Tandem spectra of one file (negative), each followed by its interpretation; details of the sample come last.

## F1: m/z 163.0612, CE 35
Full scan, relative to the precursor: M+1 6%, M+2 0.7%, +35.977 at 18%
41.003, 242 <C2HO-> | 43.018, 289 <C2H3O-> | 44.998, 60 <CHO2-> | 55.019, 509 <C3H3O-> | 57.034, 324 <C3H5O-> | 59.013, 999 <C2H3O2-> | 69.034, 47 <C4H5O- loss of C2H6O4> | 71.013, 650 <C3H3O2- loss of C3H8O3> | 73.029, 251 <C3H5O2- loss of C3H6O3> | 83.013, 237 <C4H3O2- loss of C2H8O3> | 85.029, 227 <C4H5O2- loss of C2H6O3> | 97.029, 37 | 101.024, 559 <C4H5O3- loss of C2H6O2> | 113.024, 164 <C5H5O3- loss of CH6O2> | 118.992, 49 | 119.086, 121 | 163.061, 113 <C6H11O5- precursor>
Interpretation: Ion formula C6H11O5-; adduct and structure open. Likely class: Organooxygen compounds. Estimated probability 1.00. Observed at 5.3 min.

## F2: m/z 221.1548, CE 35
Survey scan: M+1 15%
44.979, 37 | 59.013, 256 <C2H3O2-> | 73.029, 116 <C3H5O2-> | 90.916, 38 | 123.902, 58 | 164.084, 87 <C10H12O2-•> | 221.154, 999 <C14H21O2- precursor>
Interpretation: Likely formula C14H22O2 ([M-H]-, ion C14H21O2-). Likely class: Benzene and substituted derivatives. Estimated probability 0.98. Observed at 5.3 min.
Ranked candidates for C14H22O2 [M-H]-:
2,5-Di-tert-butylhydroquinone, CC(C)(C)c1cc(O)c(C(C)(C)C)cc1O: 41%
2,6-Di-tert-butylhydroquinone, CC(C)(C)c1cc(O)cc(C(C)(C)C)c1O: 28%
3,5-ditert-butylbenzene-1,2-diol, CC(C)(C)c1cc(O)c(O)c(C(C)(C)C)c1: 3%
other: 28%

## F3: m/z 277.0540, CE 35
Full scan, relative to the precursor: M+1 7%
68.995, 999 <CF3-> | 79.957, 34 | 91.055, 31 | 112.985, 819 <C2F3O2-> | 130.087, 59
Interpretation: Likely formula C6H12O5 ([M+CF3COO]-, ion C8H12F3O7-). Likely class: Organooxygen compounds. This ion alone may not settle the call. Estimated probability 0.93. Observed at 5.3 min.

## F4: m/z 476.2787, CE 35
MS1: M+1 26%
78.959, 84 <O3P-> | 140.011, 56 <C2H7NO4P-> | 196.037, 140 <C5H11NO5P-> | 214.048, 32 | 279.232, 999 <C18H31O2-> | 280.235, 42 | 476.277, 72 <C23H43NO7P- precursor>
Interpretation: Fragments are those of a lysophosphatidylethanolamine. Mass fits LPE 18:2, C23H44NO7P, as [M-H]-. Observed at 5.4 min.

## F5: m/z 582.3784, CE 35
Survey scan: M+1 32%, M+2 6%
283.263, 999 <C18H35O2-> | 508.340, 101
Interpretation: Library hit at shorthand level: LPC 18:0 | C26H54NO7P | [M+CH3COO]-. Compound class: lysophosphatidylcholine. Observed at 5.3 min.

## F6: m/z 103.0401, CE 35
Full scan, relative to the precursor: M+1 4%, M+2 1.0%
41.998, 143 | 43.001, 73 | 55.019, 136 <C3H3O- loss of CH4O2> | 57.034, 165 <C3H5O- loss of CH2O2> | 59.013, 75 <C2H3O2- loss of C2H4O> | 73.029, 999 <C3H5O2- loss of CH2O> | 103.040, 147 <C4H7O3- precursor>
Interpretation: Ion formula C4H7O3-; adduct and structure open. Estimated probability 1.00. Observed at 5.3 min.

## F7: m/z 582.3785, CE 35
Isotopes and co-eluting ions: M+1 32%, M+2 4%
78.959, 42 <O3P-> | 87.008, 58 | 224.068, 102 <C7H15NO5P-> | 283.263, 999 <C18H35O2-> | 508.339, 164
Interpretation: LPC 18:0, C26H54NO7P, [M+CH3COO]- (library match). (lysophosphatidylcholine). Observed at 5.3 min.

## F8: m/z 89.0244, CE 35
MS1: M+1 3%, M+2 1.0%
41.003, 259 <C2HO- loss of CH4O2> | 43.019, 999 <C2H3O- loss of CH2O2> | 89.024, 539 <C3H5O3- precursor>
Interpretation: Ion formula C3H5O3-; adduct and structure open. Possibly formed in the source. Estimated probability 1.00. Observed at 5.4 min.

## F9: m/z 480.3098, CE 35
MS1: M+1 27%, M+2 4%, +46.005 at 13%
78.959, 67 <O3P-> | 224.069, 89 <C7H15NO5P-> | 255.232, 999 <C16H31O2-> | 256.235, 31 | 283.263, 65 <C18H35O2-> | 480.308, 75 <C23H47NO7P- precursor>
Interpretation: Ion formula C23H47NO7P-; adduct and structure open. Likely class: Glycerophospholipids. Estimated probability 1.00. Observed at 5.3 min.

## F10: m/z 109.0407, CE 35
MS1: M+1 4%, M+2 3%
40.019, 166 <C2H2N- loss of C3H3NO> | 50.003, 102 <C3N- loss of C2H5NO> | 52.019, 60 <C3H2N- loss of C2H3NO> | 67.030, 36 | 68.014, 578 <C3H2NO- loss of C2H3N> | 79.030, 34 | 80.038, 204 <C4H4N2-•> | 81.045, 999 <C4H5N2- loss of CO> | 97.040, 219 | 107.025, 126 | 109.040, 833 <C5H5N2O- precursor>
Interpretation: Ion formula C5H5N2O-; adduct and structure open. Likely class: Azoles. Estimated probability 1.00. Observed at 5.3 min.

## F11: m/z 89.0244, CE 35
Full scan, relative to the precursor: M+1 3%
41.003, 234 <C2HO- loss of CH4O2> | 43.019, 999 <C2H3O- loss of CH2O2> | 89.024, 460 <C3H5O3- precursor>
Interpretation: Ion formula C3H5O3-; adduct and structure open. Possibly formed in the source. Estimated probability 1.00. Observed at 5.3 min.

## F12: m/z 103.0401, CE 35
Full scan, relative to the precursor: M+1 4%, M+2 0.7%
41.003, 38 | 41.998, 123 | 43.001, 63 | 55.019, 136 <C3H3O- loss of CH4O2> | 57.034, 298 <C3H5O- loss of CH2O2> | 59.013, 73 <C2H3O2- loss of C2H4O> | 73.029, 999 <C3H5O2- loss of CH2O> | 103.040, 203 <C4H7O3- precursor>
Interpretation: Ion formula C4H7O3-; adduct and structure open. Estimated probability 1.00. Observed at 5.4 min.

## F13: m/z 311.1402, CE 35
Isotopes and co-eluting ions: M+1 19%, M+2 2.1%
50.909, 57 | 51.044, 54 | 54.894, 67 | 59.014, 90 <C2H3O2-> | 71.025, 999 <C2H3N2O-> | 72.028, 113 | 77.019, 56 | 81.073, 66 | 91.055, 729 <C7H7-> | 92.058, 582 | 95.034, 59 | 111.869, 63 | 118.066, 113 <C8H8N-> | 118.839, 66 | 124.868, 58 | 133.162, 58 | 147.045, 382 <C9H7O2-> | 147.064, 136 | 148.048, 468 | 163.087, 138 <C9H11N2O-> | 164.071, 386 <C9H10NO2-> | 164.090, 187 | 165.074, 426 | 175.087, 279 <C10H11N2O-> | 176.090, 477 | 183.011, 182 | 184.015, 128
Interpretation: Phe-Phe, NC(Cc1ccccc1)C(=O)NC(Cc1ccccc1)C(=O)O or a close isomer (C18H20N2O3, [M-H]-). Likely class: Carboxylic acids and derivatives. Estimated probability 0.99. Observed at 5.2 min.
Ranked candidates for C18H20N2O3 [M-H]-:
Phe-Phe, NC(Cc1ccccc1)C(=O)NC(Cc1ccccc1)C(=O)O: 49%
other: 51%

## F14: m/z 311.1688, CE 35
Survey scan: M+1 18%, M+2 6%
59.013, 50 <C2H3O2-> | 71.025, 222 | 79.957, 56 | 91.055, 284 <C7H7-> | 118.066, 37 | 119.050, 33 | 146.061, 52 | 147.045, 164 <C9H7O2-> | 163.087, 64 | 164.071, 160 | 170.003, 47 | 175.087, 177 | 183.011, 999 <C8H7O3S-> | 184.019, 206 <C8H8O3S-•> | 197.027, 39 | 198.035, 30 | 311.168, 916 <C17H27O3S- precursor>
Interpretation: Likely formula C17H28O3S ([M-H]-, ion C17H27O3S-). Likely class: Benzene and substituted derivatives. Estimated probability 1.00. Observed at 5.4 min.
Ranked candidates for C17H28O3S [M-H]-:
4-undecan-6-ylbenzenesulfonic acid, CCCCCC(CCCCC)c1ccc(S(=O)(=O)O)cc1: 4%
4-undecan-2-ylbenzenesulfonic acid, CCCCCCCCCC(C)c1ccc(S(=O)(=O)O)cc1: 4%
4-undecan-3-ylbenzenesulfonic acid, CCCCCCCCC(CC)c1ccc(S(=O)(=O)O)cc1: 3%
C11-LAS, CCCCCCC(CCCC)c1ccc(S(=O)(=O)O)cc1: 3%
other: 86%

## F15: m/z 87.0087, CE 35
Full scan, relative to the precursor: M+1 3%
41.003, 999 <C2HO- loss of CH2O2> | 41.998, 113 | 43.015, 86 | 43.019, 320 <C2H3O- loss of CO2> | 45.977, 82 | 67.074, 93 | 87.008, 667 <C3H3O3- precursor>
Interpretation: Ion formula C3H3O3-; adduct and structure open. Estimated probability 1.00. Observed at 5.3 min.

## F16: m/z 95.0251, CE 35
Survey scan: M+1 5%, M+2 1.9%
40.019, 345 <C2H2N- loss of C2HNO> | 50.003, 72 <C3N- loss of CH3NO> | 65.014, 33 | 67.030, 999 <C3H3N2- loss of CO> | 76.970, 135 | 79.957, 86 | 95.025, 849 <C4H3N2O- precursor>
Interpretation: Likely formula C4H4N2O ([M-H]-, ion C4H3N2O-). Estimated probability 0.99. Observed at 5.2 min.
Ranked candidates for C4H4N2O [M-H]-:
1H-imidazole-5-carbaldehyde, O=Cc1cnc[nH]1: 24%
2-Hydroxypyrazine, O=c1cncc[nH]1: 3%
other: 73%

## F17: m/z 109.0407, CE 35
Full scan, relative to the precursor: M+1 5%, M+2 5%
40.019, 132 <C2H2N- loss of C3H3NO> | 50.003, 119 <C3N- loss of C2H5NO> | 52.019, 57 <C3H2N- loss of C2H3NO> | 55.019, 40 | 68.014, 535 <C3H2NO- loss of C2H3N> | 80.038, 202 <C4H4N2-•> | 81.045, 999 <C4H5N2- loss of CO> | 97.040, 206 | 107.025, 108 | 109.040, 721 <C5H5N2O- precursor>
Interpretation: Ion formula C5H5N2O-; adduct and structure open. Likely class: Azoles. Estimated probability 1.00. Observed at 5.3 min.

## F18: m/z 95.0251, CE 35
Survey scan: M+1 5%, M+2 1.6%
40.019, 333 <C2H2N- loss of C2HNO> | 50.003, 69 <C3N- loss of CH3NO> | 65.014, 34 | 67.030, 999 <C3H3N2- loss of CO> | 76.970, 101 | 79.957, 187 | 95.025, 884 <C4H3N2O- precursor>
Interpretation: Likely formula C4H4N2O ([M-H]-, ion C4H3N2O-). Estimated probability 0.99. Observed at 5.3 min.
Ranked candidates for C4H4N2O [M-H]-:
1H-imidazole-5-carbaldehyde, O=Cc1cnc[nH]1: 24%
2-Hydroxypyrazine, O=c1cncc[nH]1: 3%
other: 73%

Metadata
Species: Homo sapiens
Mass spectrometer: Thermo Orbitrap Fusion Lumos Tribrid
Preparation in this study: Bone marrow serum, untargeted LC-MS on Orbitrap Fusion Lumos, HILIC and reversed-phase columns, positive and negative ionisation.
Method: HILIC negative
Material: bone marrow serum
Time: day 28 after CAR T infusion
Treatment: CD19 CAR T cell therapy
Clinical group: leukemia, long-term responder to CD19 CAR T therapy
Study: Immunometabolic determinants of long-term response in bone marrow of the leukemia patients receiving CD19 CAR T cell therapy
